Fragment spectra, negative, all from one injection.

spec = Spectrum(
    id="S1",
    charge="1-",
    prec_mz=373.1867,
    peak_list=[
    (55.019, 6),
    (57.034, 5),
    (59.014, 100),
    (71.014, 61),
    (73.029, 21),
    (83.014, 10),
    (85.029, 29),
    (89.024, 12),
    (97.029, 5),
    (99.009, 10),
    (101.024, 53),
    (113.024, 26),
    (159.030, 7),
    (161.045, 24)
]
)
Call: Tentative: 2-[2-[(Z)-pent-2-enyl]-3-[3,4,5-trihydroxy-6-(hydroxymethyl)oxan-2-yl]oxycyclopentyl]acetic acid (C18H30O8, [M-H]-), CCC=CCC1C(CC(=O)O)CCC1OC1OC(CO)C(O)C(O)C1O, or a close isomer. CE 27.5.
Assigned peaks: 55.019 C3H3O- | 59.014 C2H3O2- | 71.014 C3H3O2- | 73.029 C3H5O2- | 83.014 C4H3O2- | 85.029 C4H5O2- | 89.024 C3H5O3- | 101.024 C4H5O3- | 113.024 C5H5O3-

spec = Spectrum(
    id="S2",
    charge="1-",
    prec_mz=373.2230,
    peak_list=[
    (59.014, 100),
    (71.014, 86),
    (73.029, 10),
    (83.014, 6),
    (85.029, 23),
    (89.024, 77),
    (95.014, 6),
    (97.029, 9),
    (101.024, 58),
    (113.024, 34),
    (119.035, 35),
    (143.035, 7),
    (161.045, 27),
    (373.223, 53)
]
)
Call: Likely formula C19H34O7 ([M-H]-, ion C19H33O7-). CE 27.5.
Assigned peaks: 59.014 C2H3O2- | 71.014 C3H3O2- | 73.029 C3H5O2- | 83.014 C4H3O2- | 85.029 C4H5O2- | 89.024 C3H5O3- | 95.014 C5H3O2- | 97.029 C5H5O2- | 101.024 C4H5O3- | 113.024 C5H5O3- | 119.035 C4H7O4- | 143.035 C6H7O4- | 161.045 C6H9O5- | 373.223 precursor

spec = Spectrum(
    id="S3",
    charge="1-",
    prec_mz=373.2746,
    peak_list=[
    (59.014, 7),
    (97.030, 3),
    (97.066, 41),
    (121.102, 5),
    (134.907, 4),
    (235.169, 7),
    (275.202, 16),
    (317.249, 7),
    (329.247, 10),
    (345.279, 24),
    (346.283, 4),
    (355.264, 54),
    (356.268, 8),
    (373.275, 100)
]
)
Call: The ion is C24H37O3-. CE 27.5.
Assigned peaks: 59.014 C2H3O2- | 97.030 C5H5O2- | 97.066 C6H9O- | 121.102 C9H13- | 275.202 C18H27O2- (loss of C6H10O) | 317.249 C21H33O2- (loss of C3H4O) | 355.264 C24H35O2- (loss of H2O) | 373.275 precursor

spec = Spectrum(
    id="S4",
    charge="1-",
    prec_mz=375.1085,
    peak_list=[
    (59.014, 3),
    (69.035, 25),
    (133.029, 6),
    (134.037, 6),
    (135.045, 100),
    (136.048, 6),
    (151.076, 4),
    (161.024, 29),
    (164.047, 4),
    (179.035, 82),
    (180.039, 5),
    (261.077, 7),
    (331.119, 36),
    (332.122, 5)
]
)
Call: Likely formula C19H20O8 ([M-H]-, ion C19H19O8-). CE 27.5.
Assigned peaks: 69.035 C4H5O- | 133.029 C8H5O2- | 135.045 C8H7O2- | 151.076 C9H11O2- | 161.024 C9H5O3- | 179.035 C9H7O4- (loss of C10H12O4) | 261.077 C14H13O5- (loss of C5H6O3) | 331.119 C18H19O6- (loss of CO2)

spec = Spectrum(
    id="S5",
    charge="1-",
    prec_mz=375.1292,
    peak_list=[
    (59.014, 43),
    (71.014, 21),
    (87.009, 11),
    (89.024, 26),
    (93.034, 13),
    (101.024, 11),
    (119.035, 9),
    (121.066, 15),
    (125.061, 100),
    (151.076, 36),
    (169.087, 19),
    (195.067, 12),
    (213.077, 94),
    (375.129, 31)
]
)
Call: Likely formula C16H24O10 ([M-H]-, ion C16H23O10-). CE 27.5.
Assigned peaks: 59.014 C2H3O2- | 71.014 C3H3O2- | 87.009 C3H3O3- | 89.024 C3H5O3- | 93.034 C6H5O- | 101.024 C4H5O3- | 119.035 C4H7O4- | 121.066 C8H9O- | 125.061 C7H9O2- | 151.076 C9H11O2- | 169.087 C9H13O3- | 195.067 C10H11O4- (loss of C6H12O6) | 213.077 C10H13O5- (loss of C6H10O5) | 375.129 precursor
Possible structures for C16H24O10 [M-H]- (probability): loganic acid, CC1C(O)CC2C(C(=O)O)=COC(OC3OC(CO)C(O)C(O)C3O)C21 30% | Demethylsecologanol, C=CC1C(OC2OC(CO)C(O)C(O)C2O)OC=C(C(=O)O)C1CCO 9% | Adoxosidic acid, O=C(O)C1=COC(OC2OC(CO)C(O)C(O)C2O)C2C(CO)CCC12 4% | none of these 57%

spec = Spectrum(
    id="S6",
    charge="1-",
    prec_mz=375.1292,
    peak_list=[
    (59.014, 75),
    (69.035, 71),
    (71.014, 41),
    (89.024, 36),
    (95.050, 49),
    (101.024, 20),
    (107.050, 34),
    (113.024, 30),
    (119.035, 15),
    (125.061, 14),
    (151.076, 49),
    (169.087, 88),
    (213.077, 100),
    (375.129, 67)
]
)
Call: Likely formula C16H24O10 ([M-H]-, ion C16H23O10-). CE 27.5.
Assigned peaks: 59.014 C2H3O2- | 69.035 C4H5O- | 71.014 C3H3O2- | 89.024 C3H5O3- | 95.050 C6H7O- | 101.024 C4H5O3- | 107.050 C7H7O- | 113.024 C5H5O3- | 119.035 C4H7O4- | 125.061 C7H9O2- | 151.076 C9H11O2- | 169.087 C9H13O3- | 213.077 C10H13O5- (loss of C6H10O5) | 375.129 precursor
Possible structures for C16H24O10 [M-H]- (probability): loganic acid, CC1C(O)CC2C(C(=O)O)=COC(OC3OC(CO)C(O)C(O)C3O)C21 30% | Demethylsecologanol, C=CC1C(OC2OC(CO)C(O)C(O)C2O)OC=C(C(=O)O)C1CCO 9% | Adoxosidic acid, O=C(O)C1=COC(OC2OC(CO)C(O)C(O)C2O)C2C(CO)CCC12 4% | none of these 57%

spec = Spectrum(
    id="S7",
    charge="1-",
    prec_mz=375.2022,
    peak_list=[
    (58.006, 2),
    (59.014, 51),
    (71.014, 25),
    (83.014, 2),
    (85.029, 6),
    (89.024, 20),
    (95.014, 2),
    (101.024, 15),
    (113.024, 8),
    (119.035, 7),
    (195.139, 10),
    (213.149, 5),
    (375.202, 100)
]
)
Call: Likely formula C18H32O8 ([M-H]-, ion C18H31O8-). CE 27.5.
Assigned peaks: 59.014 C2H3O2- | 71.014 C3H3O2- | 85.029 C4H5O2- | 89.024 C3H5O3- | 101.024 C4H5O3- | 113.024 C5H5O3- | 119.035 C4H7O4- | 195.139 C12H19O2- (loss of C6H12O6) | 213.149 C12H21O3- (loss of C6H10O5) | 375.202 precursor
Possible structures for C18H32O8 [M-H]- (probability): O=C(O)CCCCCCCC=CCCOC1OC(CO)C(O)C(O)C1O 25% | none of these 75%

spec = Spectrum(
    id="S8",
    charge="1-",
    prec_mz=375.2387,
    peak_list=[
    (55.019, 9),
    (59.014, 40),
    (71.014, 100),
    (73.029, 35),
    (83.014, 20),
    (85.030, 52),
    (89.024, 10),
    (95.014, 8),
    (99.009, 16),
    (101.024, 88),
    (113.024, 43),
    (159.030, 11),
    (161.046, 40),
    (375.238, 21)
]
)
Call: Likely formula C19H36O7 ([M-H]-, ion C19H35O7-). CE 27.5.
Assigned peaks: 55.019 C3H3O- | 59.014 C2H3O2- | 71.014 C3H3O2- | 73.029 C3H5O2- | 83.014 C4H3O2- | 85.030 C4H5O2- | 89.024 C3H5O3- | 95.014 C5H3O2- | 99.009 C4H3O3- | 101.024 C4H5O3- | 113.024 C5H5O3- | 159.030 C6H7O5- | 161.046 C6H9O5- | 375.238 precursor

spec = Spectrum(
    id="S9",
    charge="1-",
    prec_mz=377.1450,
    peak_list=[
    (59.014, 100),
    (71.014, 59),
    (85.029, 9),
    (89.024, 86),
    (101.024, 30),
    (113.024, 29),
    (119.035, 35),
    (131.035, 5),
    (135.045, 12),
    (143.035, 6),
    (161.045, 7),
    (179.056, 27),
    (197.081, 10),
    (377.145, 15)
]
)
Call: Likely formula C16H26O10 ([M-H]-, ion C16H25O10-). CE 27.5.
Assigned peaks: 59.014 C2H3O2- | 71.014 C3H3O2- | 85.029 C4H5O2- | 89.024 C3H5O3- | 101.024 C4H5O3- | 113.024 C5H5O3- | 119.035 C4H7O4- | 131.035 C5H7O4- | 135.045 C8H7O2- | 143.035 C6H7O4- | 161.045 C6H9O5- | 179.056 C6H11O6- (loss of C10H14O4) | 197.081 C10H13O4- (loss of C6H12O6) | 377.145 precursor

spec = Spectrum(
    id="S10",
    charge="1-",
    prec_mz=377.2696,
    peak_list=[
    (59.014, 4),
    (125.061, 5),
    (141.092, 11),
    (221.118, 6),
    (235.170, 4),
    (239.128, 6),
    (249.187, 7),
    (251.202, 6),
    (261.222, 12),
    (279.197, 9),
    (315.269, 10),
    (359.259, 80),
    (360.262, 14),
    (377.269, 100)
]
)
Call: Likely formula C23H38O4 ([M-H]-, ion C23H37O4-). CE 27.5.
Assigned peaks: 59.014 C2H3O2- | 125.061 C7H9O2- | 141.092 C8H13O2- | 221.118 C13H17O3- (loss of C10H20O) | 249.187 C16H25O2- (loss of C7H12O2) | 251.202 C16H27O2- (loss of C7H10O2) | 261.222 C18H29O- (loss of C5H8O3) | 279.197 C17H27O3- (loss of C6H10O) | 315.269 C22H35O- (loss of CH2O3) | 359.259 C23H35O3- (loss of H2O) | 377.269 precursor

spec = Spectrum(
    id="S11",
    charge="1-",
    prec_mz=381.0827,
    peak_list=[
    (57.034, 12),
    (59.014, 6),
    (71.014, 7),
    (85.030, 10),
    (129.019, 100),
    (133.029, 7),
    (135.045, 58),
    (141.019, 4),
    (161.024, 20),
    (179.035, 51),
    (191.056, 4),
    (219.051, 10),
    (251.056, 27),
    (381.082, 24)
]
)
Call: Likely formula C17H18O10 ([M-H]-, ion C17H17O10-). CE 27.5.
Assigned peaks: 57.034 C3H5O- | 59.014 C2H3O2- | 71.014 C3H3O2- | 85.030 C4H5O2- | 129.019 C5H5O4- | 133.029 C8H5O2- | 135.045 C8H7O2- | 141.019 C6H5O4- | 161.024 C9H5O3- | 179.035 C9H7O4- | 219.051 C8H11O7- (loss of C9H6O3) | 251.056 C12H11O6- (loss of C5H6O4) | 381.082 precursor

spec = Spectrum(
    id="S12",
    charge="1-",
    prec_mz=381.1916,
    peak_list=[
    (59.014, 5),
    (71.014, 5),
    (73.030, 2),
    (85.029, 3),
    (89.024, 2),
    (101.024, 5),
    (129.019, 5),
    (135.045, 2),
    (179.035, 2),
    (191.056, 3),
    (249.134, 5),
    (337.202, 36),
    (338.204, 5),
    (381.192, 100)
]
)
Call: Likely formula C20H30O7 ([M-H]-, ion C20H29O7-). CE 27.5.
Assigned peaks: 59.014 C2H3O2- | 71.014 C3H3O2- | 73.030 C3H5O2- | 85.029 C4H5O2- | 89.024 C3H5O3- | 101.024 C4H5O3- | 129.019 C5H5O4- | 135.045 C8H7O2- | 179.035 C9H7O4- | 191.056 C7H11O6- (loss of C13H18O) | 249.134 C11H21O6- (loss of C9H8O) | 337.202 C19H29O5- (loss of CO2) | 381.192 precursor

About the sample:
Organism listed for the study: Nyssa sinensis
Mass spectrometer: Q Exactive
Dataset: Reference metabolome of Nyssa sinensis, several tissues, redundant spectra removed
